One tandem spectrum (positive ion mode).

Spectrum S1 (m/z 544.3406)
pico 184.0719 intens. 100 = C5H15NO4P+
pico 104.1073 intens. 31 = C5H14NO+
pico 258.1048 intens. 14
pico 235.1308 intens. 13 = C14H19O3+
pico 185.0755 intens. 13
pico 301.1423 intens. 12 = C11H26O7P+
pico 483.2416 intens. 10
pico 121.0995 intens. 9 = C9H13+
pico 368.7931 intens. 9
pico 291.1243 intens. 8
pico 452.9753 intens. 8
pico 145.1041 intens. 8
pico 305.1303 intens. 8
pico 544.3469 intens. 8
pico 177.1594 intens. 8
pico 293.1278 intens. 8 = C16H22O3P+
pico 433.0574 intens. 8
pico 532.3110 intens. 8
pico 179.1065 intens. 7 = C11H15O2+
pico 133.0633 intens. 7 = C9H9O+
pico 191.0400 intens. 7
pico 304.2166 intens. 7
Assignment: Composition C28H51NO7P+; not identified further. Likely class: Glycerophospholipids. (p = 0.94). Elutes at 6.4 min.

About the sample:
The study covers: Acropora, Porites
Mass spectrometer: maXis
Material: coral or algae tissue disc
Method: maXis qTOF positive mode
Setting: Millennium island
Extract: 70% methanol
Transect sample: A
Title: Southern Line Islands Coral Interactions metabolome
